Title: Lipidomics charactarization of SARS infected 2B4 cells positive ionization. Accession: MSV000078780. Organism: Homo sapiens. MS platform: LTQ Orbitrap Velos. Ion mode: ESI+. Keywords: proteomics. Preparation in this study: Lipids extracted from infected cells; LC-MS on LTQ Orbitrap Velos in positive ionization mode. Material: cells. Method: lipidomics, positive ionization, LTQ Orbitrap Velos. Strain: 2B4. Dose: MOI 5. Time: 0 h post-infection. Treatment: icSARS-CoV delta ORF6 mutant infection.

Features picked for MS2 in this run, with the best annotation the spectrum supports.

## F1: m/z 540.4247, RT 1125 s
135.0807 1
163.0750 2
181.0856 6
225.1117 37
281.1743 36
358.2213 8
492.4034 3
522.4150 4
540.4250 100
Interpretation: Ion formula C31H58NO6+; adduct and structure open. Class: Fatty Acyls. Estimated probability 0.95.
Annotated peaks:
540.4250 = C31H58NO6+ (precursor)
522.4150 = C31H56NO5+
492.4034 = C30H54NO4+
358.2213 = C18H32NO6+
281.1743 = C16H25O4+
225.1117 = C12H17O4+
181.0856 = C10H13O3+
163.0750 = C10H11O2+

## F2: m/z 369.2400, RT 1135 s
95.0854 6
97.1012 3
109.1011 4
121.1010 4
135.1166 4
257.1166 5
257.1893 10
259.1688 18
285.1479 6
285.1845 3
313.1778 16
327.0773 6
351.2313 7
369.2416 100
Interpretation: Ion formula C24H33O3+; adduct and structure open. Estimated probability 0.95.
Annotated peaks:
369.2416 = C24H33O3+ (precursor)
351.2313 = C24H31O2+
285.1845 = C19H25O2+
285.1479 = C18H21O3+
259.1688 = C17H23O2+
257.1893 = C18H25O+
257.1166 = C16H17O3+
135.1166 = C10H15+
121.1010 = C9H13+
109.1011 = C8H13+
97.1012 = C7H13+
95.0854 = C7H11+

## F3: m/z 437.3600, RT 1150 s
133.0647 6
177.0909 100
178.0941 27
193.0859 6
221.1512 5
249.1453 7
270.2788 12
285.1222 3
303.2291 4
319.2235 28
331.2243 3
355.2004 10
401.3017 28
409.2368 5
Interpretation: Unknown.

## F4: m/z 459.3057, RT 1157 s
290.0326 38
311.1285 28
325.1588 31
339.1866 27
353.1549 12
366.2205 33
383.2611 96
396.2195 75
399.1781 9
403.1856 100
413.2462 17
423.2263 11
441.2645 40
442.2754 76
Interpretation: Not annotated.

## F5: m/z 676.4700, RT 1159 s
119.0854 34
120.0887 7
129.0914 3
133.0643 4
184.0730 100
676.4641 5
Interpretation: Unknown.

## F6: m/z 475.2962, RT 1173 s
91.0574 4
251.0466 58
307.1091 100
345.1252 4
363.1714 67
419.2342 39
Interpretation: Ion C28H44O4P+, likely [M+H]+ of C28H43O4P; structure open. Class: Organic phosphoric acids and derivatives. Estimated probability 0.99.
Annotated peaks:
419.2342 = C24H36O4P+
363.1714 = C20H28O4P+
307.1091 = C16H20O4P+
251.0466 = C12H12O4P+
Candidates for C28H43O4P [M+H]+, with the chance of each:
bis(2,4-ditert-butylphenyl) hydrogen phosphate, CC(C)(C)c1ccc(OP(=O)(O)Oc2ccc(C(C)(C)C)cc2C(C)(C)C)c(C(C)(C)C)c1 0.35
something else 0.65

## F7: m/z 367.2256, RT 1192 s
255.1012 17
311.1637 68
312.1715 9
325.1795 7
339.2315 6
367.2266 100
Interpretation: Tentative composition C24H31O3+. Another ion of the same compound would help confirm this. Estimated probability 0.67.
Annotated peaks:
367.2266 = C24H31O3+ (precursor)
339.2315 = C23H31O2+
325.1795 = C21H25O3+
312.1715 = C20H24O3+•
311.1637 = C20H23O3+
255.1012 = C16H15O3+

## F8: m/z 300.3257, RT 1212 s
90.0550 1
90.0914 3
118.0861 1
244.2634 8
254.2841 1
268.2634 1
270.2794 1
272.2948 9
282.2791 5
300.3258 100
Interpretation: Ion formula C19H42NO+; adduct and structure open. Estimated probability 0.97.
Annotated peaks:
300.3258 = C19H42NO+ (precursor)
272.2948 = C17H38NO+
270.2794 = C17H36NO+
254.2841 = C17H36N+
244.2634 = C15H34NO+
90.0914 = C4H12NO+

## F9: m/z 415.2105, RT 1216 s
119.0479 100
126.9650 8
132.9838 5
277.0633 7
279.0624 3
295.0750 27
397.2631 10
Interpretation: No annotation.

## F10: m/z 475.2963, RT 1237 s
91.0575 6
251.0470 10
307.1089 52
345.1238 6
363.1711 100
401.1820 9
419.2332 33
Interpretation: Ion C28H44O4P+, likely [M+H]+ of C28H43O4P; structure open. Class: Organic phosphoric acids and derivatives. Estimated probability 0.98.
Annotated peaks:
419.2332 = C24H36O4P+
363.1711 = C20H28O4P+
307.1089 = C16H20O4P+
251.0470 = C12H12O4P+
Candidates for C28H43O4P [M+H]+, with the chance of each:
bis(2,4-ditert-butylphenyl) hydrogen phosphate, CC(C)(C)c1ccc(OP(=O)(O)Oc2ccc(C(C)(C)C)cc2C(C)(C)C)c(C(C)(C)C)c1 0.35
something else 0.65

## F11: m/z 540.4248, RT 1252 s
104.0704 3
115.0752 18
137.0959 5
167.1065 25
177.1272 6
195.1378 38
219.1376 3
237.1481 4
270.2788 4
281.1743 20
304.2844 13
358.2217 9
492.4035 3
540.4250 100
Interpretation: Tentative composition C31H58NO6+. Estimated probability 0.88.
Annotated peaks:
540.4250 = C31H58NO6+ (precursor)
492.4035 = C30H54NO4+
358.2217 = C18H32NO6+
304.2844 = C17H38NO3+
281.1743 = C16H25O4+
270.2788 = C17H36NO+
237.1481 = C14H21O3+
219.1376 = C14H19O2+
195.1378 = C12H19O2+
177.1272 = C12H17O+
167.1065 = C10H15O2+
137.0959 = C9H13O+
115.0752 = C6H11O2+
104.0704 = C4H10NO2+

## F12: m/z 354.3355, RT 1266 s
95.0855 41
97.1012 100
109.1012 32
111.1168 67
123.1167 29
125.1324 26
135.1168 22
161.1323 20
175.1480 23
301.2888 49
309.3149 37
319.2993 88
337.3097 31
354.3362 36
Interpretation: Ion C22H44NO2+, likely [M+H]+ of C22H43NO2; structure open. Estimated probability 0.71.
Annotated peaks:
354.3362 = C22H44NO2+ (precursor)
337.3097 = C22H41O2+
319.2993 = C22H39O+
309.3149 = C21H41O+
301.2888 = C22H37+
175.1480 = C13H19+
161.1323 = C12H17+
135.1168 = C10H15+
125.1324 = C9H17+
123.1167 = C9H15+
111.1168 = C8H15+
109.1012 = C8H13+
97.1012 = C7H13+
95.0855 = C7H11+

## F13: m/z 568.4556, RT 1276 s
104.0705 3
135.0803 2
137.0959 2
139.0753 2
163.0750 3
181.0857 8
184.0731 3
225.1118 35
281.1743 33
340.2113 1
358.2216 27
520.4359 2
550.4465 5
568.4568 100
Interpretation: C33H62NO6+ fits the precursor and fragments; [M+H]+ of C33H61NO6. Structure not assigned.
Annotated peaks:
568.4568 = C33H62NO6+ (precursor)
550.4465 = C33H60NO5+
520.4359 = C32H58NO4+
358.2216 = C18H32NO6+
340.2113 = C18H30NO5+
281.1743 = C16H25O4+
225.1118 = C12H17O4+
181.0857 = C10H13O3+
163.0750 = C10H11O2+
139.0753 = C8H11O2+
137.0959 = C9H13O+
135.0803 = C9H11O+
104.0705 = C4H10NO2+

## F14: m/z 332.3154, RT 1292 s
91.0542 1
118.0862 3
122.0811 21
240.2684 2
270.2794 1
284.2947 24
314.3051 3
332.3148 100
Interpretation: Tentative composition C19H42NO3+. Estimated probability 0.62.
Annotated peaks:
332.3148 = C19H42NO3+ (precursor)
314.3051 = C19H40NO2+
284.2947 = C18H38NO+
240.2684 = C16H34N+
122.0811 = C4H12NO3+
118.0862 = C5H12NO2+
91.0542 = C7H7+

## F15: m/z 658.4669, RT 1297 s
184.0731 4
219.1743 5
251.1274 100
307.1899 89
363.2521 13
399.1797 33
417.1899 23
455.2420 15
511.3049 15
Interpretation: Ion C39H64NO7+, likely [M+NH4]+ of C39H60O7; structure open. Class: Benzene and substituted derivatives. Estimated probability 0.91.
Annotated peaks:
417.1899 = C23H29O7+
363.2521 = C22H35O4+
307.1899 = C18H27O4+
251.1274 = C14H19O4+
219.1743 = C15H23O+
Candidates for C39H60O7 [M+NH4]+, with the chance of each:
CC(CO)(COC(=O)CCc1cc(C(C)(C)C)c(O)c(C(C)(C)C)c1)COC(=O)CCc1cc(C(C)(C)C)c(O)c(C(C)(C)C)c1 (in silico) 0.16
something else 0.84

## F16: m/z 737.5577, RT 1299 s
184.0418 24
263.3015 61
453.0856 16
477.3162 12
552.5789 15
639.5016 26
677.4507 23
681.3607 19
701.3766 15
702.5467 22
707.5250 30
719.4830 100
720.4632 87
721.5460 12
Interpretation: No annotation.

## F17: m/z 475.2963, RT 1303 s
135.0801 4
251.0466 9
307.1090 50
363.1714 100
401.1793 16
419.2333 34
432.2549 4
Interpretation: Ion C28H44O4P+, likely [M+H]+ of C28H43O4P; structure open. Class: Organic phosphoric acids and derivatives. Estimated probability 0.98.
Annotated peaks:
419.2333 = C24H36O4P+
363.1714 = C20H28O4P+
307.1090 = C16H20O4P+
251.0466 = C12H12O4P+
135.0801 = C9H11O+
Candidates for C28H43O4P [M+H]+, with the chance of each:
bis(2,4-ditert-butylphenyl) hydrogen phosphate, CC(C)(C)c1ccc(OP(=O)(O)Oc2ccc(C(C)(C)C)cc2C(C)(C)C)c(C(C)(C)C)c1 0.35
something else 0.65

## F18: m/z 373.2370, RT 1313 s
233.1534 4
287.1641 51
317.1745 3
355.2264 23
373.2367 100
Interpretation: Ion formula C23H33O4+; adduct and structure open. Estimated probability 0.99.
Annotated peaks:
373.2367 = C23H33O4+ (precursor)
355.2264 = C23H31O3+
317.1745 = C19H25O4+
287.1641 = C18H23O3+
233.1534 = C15H21O2+

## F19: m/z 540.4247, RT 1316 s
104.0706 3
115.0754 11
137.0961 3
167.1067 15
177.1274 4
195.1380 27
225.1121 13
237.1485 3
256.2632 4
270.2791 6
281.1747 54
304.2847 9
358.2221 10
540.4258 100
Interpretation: Tentative composition C31H58NO6+. Estimated probability 0.88.
Annotated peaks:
540.4258 = C31H58NO6+ (precursor)
358.2221 = C18H32NO6+
304.2847 = C17H38NO3+
281.1747 = C16H25O4+
270.2791 = C17H36NO+
256.2632 = C16H34NO+
237.1485 = C14H21O3+
225.1121 = C12H17O4+
195.1380 = C12H19O2+
177.1274 = C12H17O+
167.1067 = C10H15O2+
137.0961 = C9H13O+
115.0754 = C6H11O2+
104.0706 = C4H10NO2+

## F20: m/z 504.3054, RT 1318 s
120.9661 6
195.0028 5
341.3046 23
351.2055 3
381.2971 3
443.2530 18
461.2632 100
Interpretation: LPE 18:0, C23H48NO7P, [M+Na]+ (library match). Compound class: lysophosphatidylethanolamine.
Annotated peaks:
461.2632 = C21H43NaO7P+
443.2530 = C21H41NaO6P+
381.2971 = C21H42NaO4+
341.3046 = C21H41O3+
195.0028 = C3H9NaO6P+

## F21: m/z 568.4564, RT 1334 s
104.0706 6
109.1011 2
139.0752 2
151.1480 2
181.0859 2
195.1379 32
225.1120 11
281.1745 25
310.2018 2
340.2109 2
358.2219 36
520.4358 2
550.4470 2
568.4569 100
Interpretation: Tentative composition C33H62NO6+. Estimated probability 0.54.
Annotated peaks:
568.4569 = C33H62NO6+ (precursor)
550.4470 = C33H60NO5+
520.4358 = C32H58NO4+
358.2219 = C18H32NO6+
340.2109 = C18H30NO5+
310.2018 = C17H28NO4+
281.1745 = C16H25O4+
225.1120 = C12H17O4+
195.1379 = C12H19O2+
181.0859 = C10H13O3+
151.1480 = C11H19+
139.0752 = C8H11O2+
109.1011 = C8H13+
104.0706 = C4H10NO2+

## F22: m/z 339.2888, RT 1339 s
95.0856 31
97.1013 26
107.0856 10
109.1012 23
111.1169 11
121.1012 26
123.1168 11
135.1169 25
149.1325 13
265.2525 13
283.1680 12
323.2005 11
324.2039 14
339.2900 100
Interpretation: Ion formula C21H39O3+; adduct and structure open. Estimated probability 1.00.
Annotated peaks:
339.2900 = C21H39O3+ (precursor)
265.2525 = C18H33O+
149.1325 = C11H17+
135.1169 = C10H15+
123.1168 = C9H15+
121.1012 = C9H13+
111.1169 = C8H15+
109.1012 = C8H13+
107.0856 = C8H11+
97.1013 = C7H13+
95.0856 = C7H11+

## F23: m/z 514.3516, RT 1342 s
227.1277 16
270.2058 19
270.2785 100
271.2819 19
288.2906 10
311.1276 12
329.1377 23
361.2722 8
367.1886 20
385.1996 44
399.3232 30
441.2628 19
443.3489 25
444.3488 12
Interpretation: No annotation.

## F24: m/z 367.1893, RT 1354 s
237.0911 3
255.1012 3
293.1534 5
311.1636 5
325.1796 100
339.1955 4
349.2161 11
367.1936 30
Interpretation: Tentative composition C23H27O4+. Estimated probability 0.79.
Annotated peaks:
367.1936 = C23H27O4+ (precursor)
325.1796 = C21H25O3+
311.1636 = C20H23O3+
293.1534 = C20H21O2+

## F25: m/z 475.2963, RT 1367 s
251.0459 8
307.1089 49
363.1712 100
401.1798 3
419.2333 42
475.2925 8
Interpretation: Ion C28H44O4P+, likely [M+H]+ of C28H43O4P; structure open. Class: Organic phosphoric acids and derivatives. Estimated probability 0.99.
Annotated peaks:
475.2925 = C28H44O4P+ (precursor)
419.2333 = C24H36O4P+
363.1712 = C20H28O4P+
307.1089 = C16H20O4P+
251.0459 = C12H12O4P+
Candidates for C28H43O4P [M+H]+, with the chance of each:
bis(2,4-ditert-butylphenyl) hydrogen phosphate, CC(C)(C)c1ccc(OP(=O)(O)Oc2ccc(C(C)(C)C)cc2C(C)(C)C)c(C(C)(C)C)c1 0.36
something else 0.64

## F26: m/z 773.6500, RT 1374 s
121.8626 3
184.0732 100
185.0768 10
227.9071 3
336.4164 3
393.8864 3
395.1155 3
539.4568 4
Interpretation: SM 39:1;O2, C44H89N2O6P, [M+H]+; sphingomyelin by its class-specific fragments.
Annotated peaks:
184.0732 = C5H15NO4P+

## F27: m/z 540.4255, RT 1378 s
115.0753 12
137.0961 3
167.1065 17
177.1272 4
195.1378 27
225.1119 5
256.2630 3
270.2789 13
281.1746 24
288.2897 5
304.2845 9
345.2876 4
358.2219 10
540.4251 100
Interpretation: Tentative composition C31H58NO6+. Estimated probability 0.88.
Annotated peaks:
540.4251 = C31H58NO6+ (precursor)
358.2219 = C18H32NO6+
304.2845 = C17H38NO3+
288.2897 = C17H38NO2+
281.1746 = C16H25O4+
270.2789 = C17H36NO+
256.2630 = C16H34NO+
225.1119 = C12H17O4+
195.1378 = C12H19O2+
177.1272 = C12H17O+
167.1065 = C10H15O2+
137.0961 = C9H13O+
115.0753 = C6H11O2+

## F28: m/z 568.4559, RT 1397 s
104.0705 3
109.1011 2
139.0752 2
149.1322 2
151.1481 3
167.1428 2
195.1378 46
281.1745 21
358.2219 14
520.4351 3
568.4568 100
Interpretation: Tentative composition C33H62NO6+. Estimated probability 0.54.
Annotated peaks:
568.4568 = C33H62NO6+ (precursor)
520.4351 = C32H58NO4+
358.2219 = C18H32NO6+
281.1745 = C16H25O4+
195.1378 = C12H19O2+
151.1481 = C11H19+
139.0752 = C8H11O2+
109.1011 = C8H13+
104.0705 = C4H10NO2+

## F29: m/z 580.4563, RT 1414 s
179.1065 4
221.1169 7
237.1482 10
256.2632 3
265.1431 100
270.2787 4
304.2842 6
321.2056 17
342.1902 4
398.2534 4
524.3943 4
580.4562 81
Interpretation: Formula C34H58O6 ([M+NH4]+), rings plus double bonds: 6. No structure assigned.
Annotated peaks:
580.4562 = C34H62NO6+ (precursor)
524.3943 = C30H54NO6+
321.2056 = C19H29O4+
304.2842 = C17H38NO3+
270.2787 = C17H36NO+
265.1431 = C15H21O4+
237.1482 = C14H21O3+
221.1169 = C13H17O3+

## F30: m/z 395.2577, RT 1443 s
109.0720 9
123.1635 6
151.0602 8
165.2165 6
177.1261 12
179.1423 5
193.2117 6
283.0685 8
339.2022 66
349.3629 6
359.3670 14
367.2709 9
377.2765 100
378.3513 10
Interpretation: No confident match or formula.

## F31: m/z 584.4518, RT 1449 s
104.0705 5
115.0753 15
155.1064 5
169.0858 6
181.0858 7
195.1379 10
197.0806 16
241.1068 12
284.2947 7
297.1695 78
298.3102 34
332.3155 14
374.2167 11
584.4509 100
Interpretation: Tentative composition C33H62NO7+. Estimated probability 0.89.
Annotated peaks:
584.4509 = C33H62NO7+ (precursor)
374.2167 = C18H32NO7+
332.3155 = C19H42NO3+
298.3102 = C19H40NO+
297.1695 = C16H25O5+
284.2947 = C18H38NO+
241.1068 = C12H17O5+
197.0806 = C10H13O4+
195.1379 = C12H19O2+
181.0858 = C10H13O3+
169.0858 = C9H13O3+
155.1064 = C9H15O2+
115.0753 = C6H11O2+
104.0705 = C4H10NO2+

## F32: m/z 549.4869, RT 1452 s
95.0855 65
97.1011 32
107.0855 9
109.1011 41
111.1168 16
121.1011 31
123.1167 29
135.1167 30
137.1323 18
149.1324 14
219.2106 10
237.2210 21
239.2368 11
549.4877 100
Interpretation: Ion C35H65O4+, likely [M+H-H2O]+ of C35H66O5; structure open. Class: Glycerolipids. Estimated probability 0.92.
Annotated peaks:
549.4877 = C35H65O4+ (precursor)
239.2368 = C16H31O+
237.2210 = C16H29O+
219.2106 = C16H27+
149.1324 = C11H17+
137.1323 = C10H17+
135.1167 = C10H15+
123.1167 = C9H15+
121.1011 = C9H13+
111.1168 = C8H15+
109.1011 = C8H13+
107.0855 = C8H11+
97.1011 = C7H13+
95.0855 = C7H11+

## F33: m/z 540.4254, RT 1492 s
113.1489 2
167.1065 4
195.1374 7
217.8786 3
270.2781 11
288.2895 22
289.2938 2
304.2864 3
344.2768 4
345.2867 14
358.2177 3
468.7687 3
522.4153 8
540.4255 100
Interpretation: Tentative composition C31H58NO6+. Estimated probability 0.78.
Annotated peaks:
540.4255 = C31H58NO6+ (precursor)
522.4153 = C31H56NO5+
288.2895 = C17H38NO2+
270.2781 = C17H36NO+
195.1374 = C12H19O2+
167.1065 = C10H15O2+
